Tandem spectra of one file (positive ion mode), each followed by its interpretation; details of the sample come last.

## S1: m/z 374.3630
m/z 312.3237|259 C20H42NO+, 356.3497|22 C22H46NO2+, 374.3600|999 precursor
Which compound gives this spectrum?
C22H48NO3+; most likely C22H47NO3 as [M+H]+. No structure assigned. Confidence 0.96. RT 2.6 min. Collision energy 27.
Ranked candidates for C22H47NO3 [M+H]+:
  0.41 2-[hexadecyl-[2-(2-hydroxyethoxy)ethyl]amino]ethanol, CCCCCCCCCCCCCCCCN(CCO)CCOCCO
  0.59 not listed

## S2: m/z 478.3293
m/z 337.2711|999 C21H37O3+
What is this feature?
The ion is C26H49KNO4+. This ion alone may not settle the call. Confidence 0.94. RT 3.0 min. Collision energy 27.

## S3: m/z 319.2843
m/z 83.0849|165 C6H11+, 85.1008|569 C6H13+, 89.0591|96, 97.1005|156 C7H13+, 103.0747|999 C5H11O2+, 124.8494|77, 152.9514|77, 251.1753|175, 266.1079|88, 271.3307|78
Which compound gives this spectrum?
C18H39O4+; most likely C18H38O4 as [M+H]+. No structure assigned. Likely class: Organooxygen compounds. Confidence 0.93. RT 3.2 min. Collision energy 27.
Ranked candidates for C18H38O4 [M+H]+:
  0.11 1-[2-[2-(2-methoxyethoxy)ethoxy]ethoxy]undecane, CCCCCCCCCCCOCCOCCOCCOC
  0.89 not listed

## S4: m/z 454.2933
m/z 282.2773|44 C18H36NO+, 313.2713|999 C19H37O3+
Annotation?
[M+H]+ of LPE 16:0, C21H44NO7P (rule-based lipid annotation). RT 3.0 min. Collision energy 27.

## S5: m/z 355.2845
m/z 81.0695|698 C6H9+, 83.0851|539 C6H11+, 95.0850|999 C7H11+, 97.1006|489 C7H13+, 109.1004|635 C8H13+, 121.1004|370 C9H13+, 245.2245|414 C18H29+, 263.2349|358 C18H31O+, 338.3394|404, 355.2815|643 precursor
Identity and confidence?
Level 3: C21H38O4 | [M+H]+ | MG 18:2 or isomer. RT 2.7 min. Collision energy 27.

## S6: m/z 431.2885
m/z 112.9994|12, 123.0521|20 C4H8N2NaO+, 151.0468|52 C5H8N2NaO2+, 152.0307|59 C5H7NNaO3+, 169.0249|40, 169.0571|92 C5H10N2NaO3+, 375.1698|13, 386.2639|14 C22H37NNaO3+, 414.2582|75 C23H37NNaO4+, 431.2847|999 precursor
What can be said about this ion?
C23H40N2NaO4+; most likely C23H40N2O4 as [M+Na]+. No structure assigned. Likely class: Carboxylic acids and derivatives. Confidence 0.98. RT 2.5 min. Collision energy 27.

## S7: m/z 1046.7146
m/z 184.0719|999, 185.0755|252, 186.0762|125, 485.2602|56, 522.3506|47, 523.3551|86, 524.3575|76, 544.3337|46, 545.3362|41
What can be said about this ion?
Unknown. RT 3.3 min. Collision energy 27.

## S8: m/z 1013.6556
m/z 86.0958|78 C5H12N+, 146.9808|329 C2H5NaO4P+, 313.2713|135, 459.2447|932, 518.3177|999 C24H50NNaO7P+
Which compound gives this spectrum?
The ion is C48H100N2NaO14P2+. Likely class: Glycerophospholipids. Confidence 0.99. RT 3.0 min. Collision energy 27.

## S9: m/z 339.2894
m/z 81.0694|290 C6H9+, 83.0850|337 C6H11+, 93.0694|155 C7H9+, 95.0850|394 C7H11+, 97.1006|355 C7H13+, 107.0849|135 C8H11+, 109.1005|270 C8H13+, 121.1004|312 C9H13+, 135.1159|308 C10H15+, 339.2867|999 precursor
What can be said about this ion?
The ion is C21H39O3+. Likely class: Glycerolipids. Confidence 1.00. RT 3.5 min. Collision energy 27.

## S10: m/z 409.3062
m/z 83.0599|87 C4H7N2+, 84.0439|129 C4H6NO+, 95.0850|49 C7H11+, 101.0704|86 C4H9N2O+, 102.0544|43 C4H8NO2+, 129.0652|503 C5H9N2O2+, 130.0490|999 C5H8NO3+, 147.0754|465 C5H11N2O3+, 263.2350|80 C18H31O+
Identity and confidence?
C23H41N2O4+; most likely C23H40N2O4 as [M+H]+. No structure assigned. Likely class: Carboxylic acids and derivatives. Confidence 0.92. RT 2.5 min. Collision energy 27.

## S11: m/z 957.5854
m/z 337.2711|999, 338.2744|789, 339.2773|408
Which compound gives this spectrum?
Unassigned. RT 2.4 min. Collision energy 27.

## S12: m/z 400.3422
m/z 85.0279|945 C4H5O2+, 239.2352|55 C16H31O+, 338.3391|167 C22H44NO+, 341.2660|176 C20H37O4+, 400.3393|999 precursor
Best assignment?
Lipid: CAR 16:0 (C23H45NO4, [M+H]+). The spectrum gives chain length, not branching or attachment site. RT 3.1 min. Collision energy 27.

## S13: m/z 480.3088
m/z 339.2873|999 C21H39O3+
Best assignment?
Lipid: LPE 18:1 (C23H46NO7P, [M+H]+). RT 3.4 min. Collision energy 27.

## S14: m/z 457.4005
m/z 116.0699|123 C5H10NO2+, 158.0800|62 C7H12NO3+, 380.3130|90 C23H42NO3+, 398.3233|225 C23H44NO4+, 457.3965|999 precursor
Identity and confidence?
The ion is C26H53N2O4+. Confidence 0.99. RT 3.0 min. Collision energy 27.

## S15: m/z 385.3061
m/z 83.0599|84 C4H7N2+, 84.0439|114 C4H6NO+, 101.0703|76 C4H9N2O+, 129.0650|447 C5H9N2O2+, 130.0490|999 C5H8NO3+, 147.0754|403 C5H11N2O3+, 256.2615|116 C16H34NO+
Identity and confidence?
Neutral formula C21H40N2O4 ([M+H]+); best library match Gln-C16:0, SMILES CCCCCCCCCCCCCCCC(=O)NC(CCC(N)=O)C(=O)O. The spectrum does not place double bonds or branches. RT 3.2 min. Collision energy 27.

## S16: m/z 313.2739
m/z 81.0695|999 C6H9+, 83.0852|688 C6H11+, 85.1005|505 C6H13+, 95.0850|966 C7H11+, 97.1004|747 C7H13+, 109.1004|883 C8H13+, 123.1158|515 C9H15+, 133.1000|452 C10H13+, 141.1262|555 C9H17O+, 313.2713|620 precursor
Annotation?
The ion is C19H37O3+. Likely class: Fatty Acyls. Confidence 0.99. RT 3.0 min. Collision energy 27.
Ranked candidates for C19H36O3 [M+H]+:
  0.14 CCCCCCCCC1OC1CCCCCCCC(=O)OC
  0.86 not listed

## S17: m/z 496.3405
m/z 184.0720|999 C5H15NO4P+
Annotation?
The ion is C24H51NO7P+. Likely class: Glycerophospholipids. Confidence 1.00. RT 3.0 min. Collision energy 27.

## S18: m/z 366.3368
m/z 81.0694|113 C6H9+, 95.0850|131 C7H11+, 109.1005|74 C8H13+, 123.1161|42 C9H15+, 307.2607|999 C20H35O2+, 366.3339|406 precursor
Annotation?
The ion is C23H44NO2+. Confidence 1.00. RT 2.6 min. Collision energy 27.

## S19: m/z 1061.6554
m/z 86.0959|73 C5H12N+, 104.1063|402 C5H14NO+, 146.9807|186 C2H5NaO4P+, 337.2709|59, 483.2445|999, 542.3177|775
What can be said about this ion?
The ion is C52H100N2NaO14P2+. Likely class: Glycerophospholipids. Confidence 0.91. RT 2.5 min. Collision energy 27.

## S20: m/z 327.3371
m/z 286.3085|95 C18H40NO+, 310.3080|999 C20H40NO+, 327.3344|319 precursor
Which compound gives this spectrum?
C20H43N2O+; most likely C20H42N2O as [M+H]+. No structure assigned. Confidence 0.90. RT 3.0 min. Collision energy 27.
Ranked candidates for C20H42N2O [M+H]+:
  0.15 NCCCCCCCCCCCCCCCCCCCC(N)=O (in silico)
  0.06 N-(2-aminoethyl)octadecanamide, CCCCCCCCCCCCCCCCCC(=O)NCCN
  0.79 not listed

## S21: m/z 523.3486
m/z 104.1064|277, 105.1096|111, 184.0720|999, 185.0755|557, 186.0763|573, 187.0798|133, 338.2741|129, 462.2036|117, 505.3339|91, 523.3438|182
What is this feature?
No annotation. RT 3.0 min. Collision energy 27.

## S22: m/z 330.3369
m/z 88.0752|16, 102.0908|5, 106.0856|21, 312.3237|41 C20H42NO+, 330.3342|999 precursor
Which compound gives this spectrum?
The ion is C20H44NO2+. Confidence 1.00. RT 2.7 min. Collision energy 27.

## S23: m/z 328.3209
m/z 100.0751|64 C5H10NO+, 310.3080|999 C20H40NO+, 328.3185|235 precursor
What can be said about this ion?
C20H42NO2+; most likely C20H41NO2 as [M+H]+. No structure assigned. Confidence 0.96. RT 3.4 min. Collision energy 27.

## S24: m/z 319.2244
m/z 83.0849|121 C6H11+, 85.1008|337 C6H13+, 89.0592|44, 97.1006|99 C7H13+, 103.0747|598 C5H11O2+, 148.8246|55, 148.8342|67, 148.8453|97, 148.8550|57, 319.2222|999 precursor
Which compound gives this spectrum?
The ion is C18H32NaO3+. This ion alone may not settle the call. Confidence 0.98. RT 2.9 min. Collision energy 27.

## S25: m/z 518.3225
m/z 86.0960|161 C5H12N+, 146.9808|960 C2H5NaO4P+, 313.2714|579 C19H37O3+, 459.2451|999 C21H41NaO7P+, 518.3182|311 precursor
What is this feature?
The ion is C24H50NNaO7P+. Confidence 1.00. RT 3.0 min. Collision energy 27.

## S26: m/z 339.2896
m/z 81.0694|389 C6H9+, 83.0851|434 C6H11+, 95.0850|621 C7H11+, 97.1006|364 C7H13+, 107.0850|200 C8H11+, 109.1005|330 C8H13+, 121.1004|328 C9H13+, 135.1160|327 C10H15+, 149.1316|190 C11H17+, 339.2870|999 precursor
What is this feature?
Formula only (level 4): ion C21H39O3+; adduct uncertain. RT 2.6 min. Collision energy 27.

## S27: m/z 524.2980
m/z 184.0721|61 C5H15NO4P+, 185.0756|40, 186.0764|60, 339.2869|999 C21H39O3+
What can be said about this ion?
The ion is C24H47NO9P+. Likely class: Glycerophospholipids. Confidence 1.00. RT 2.4 min. Collision energy 27.

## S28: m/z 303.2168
m/z 89.0228|999 C3H5O3+, 145.0849|103 C7H13O3+
What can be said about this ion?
The ion is C16H31O5+. Confidence 0.94. RT 3.0 min. Collision energy 27.

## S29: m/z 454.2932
m/z 155.0093|52 C3H8O5P+, 282.2769|63 C18H36NO+, 313.2713|999 C19H37O3+
What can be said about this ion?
[M+H]+ of LPE 16:0, C21H44NO7P (rule-based lipid annotation). RT 3.4 min. Collision energy 27.

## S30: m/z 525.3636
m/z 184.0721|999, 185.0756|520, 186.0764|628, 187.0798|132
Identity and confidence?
Unassigned. RT 3.4 min. Collision energy 27.

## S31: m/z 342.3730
m/z 174.1842|8 C10H24NO+, 230.2463|10 C14H32NO+, 342.3703|999 precursor
Which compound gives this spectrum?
The ion is C22H48NO+. Confidence 0.97. RT 3.1 min. Collision energy 27.

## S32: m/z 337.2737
m/z 81.0694|721 C6H9+, 83.0851|302 C6H11+, 93.0693|265 C7H9+, 95.0850|844 C7H11+, 97.1006|244 C7H13+, 107.0849|200 C8H11+, 109.1005|443 C8H13+, 123.1160|236 C9H15+, 133.1003|207 C10H13+, 337.2711|999 precursor
Which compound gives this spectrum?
The ion is C21H37O3+. Confidence 1.00. RT 2.4 min. Collision energy 27.

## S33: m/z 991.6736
m/z 184.0719|999 C5H15NO4P+, 496.3351|215
Best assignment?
The ion is C48H101N2O14P2+. Likely class: Glycerophospholipids. Confidence 0.99. RT 3.0 min. Collision energy 27.

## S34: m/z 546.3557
m/z 184.0719|999 C5H15NO4P+, 207.9966|72
Best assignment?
[M+H]+ of LPC 20:3, C28H52NO7P (rule-based lipid annotation). RT 2.8 min. Collision energy 27.

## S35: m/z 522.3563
m/z 184.0721|999 C5H15NO4P+
Annotation?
The ion is C26H53NO7P+. Confidence 1.00. RT 3.3 min. Collision energy 27.

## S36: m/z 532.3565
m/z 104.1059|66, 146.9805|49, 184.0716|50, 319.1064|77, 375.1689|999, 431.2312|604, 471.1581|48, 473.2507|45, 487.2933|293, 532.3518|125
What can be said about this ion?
Unknown. RT 2.6 min. Collision energy 27.

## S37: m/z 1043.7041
m/z 184.0720|999 C5H15NO4P+, 522.3517|185
Annotation?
The ion is C52H105N2O14P2+. Likely class: Glycerophospholipids. Confidence 0.99. RT 3.4 min. Collision energy 27.

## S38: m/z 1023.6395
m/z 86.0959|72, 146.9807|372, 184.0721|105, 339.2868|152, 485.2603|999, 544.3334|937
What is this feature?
Not annotated. RT 3.3 min. Collision energy 27.

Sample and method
Source: Helicoverpa armigera
Acquired on: Thermo Fusion Tribrid Orbitrap
Method: positive mode
Material: whole larvae
Time: late response (48 h)
Medium: artificial diet
Treatment: artificial diet (control)
Sample metadata: sample source: Late
Study: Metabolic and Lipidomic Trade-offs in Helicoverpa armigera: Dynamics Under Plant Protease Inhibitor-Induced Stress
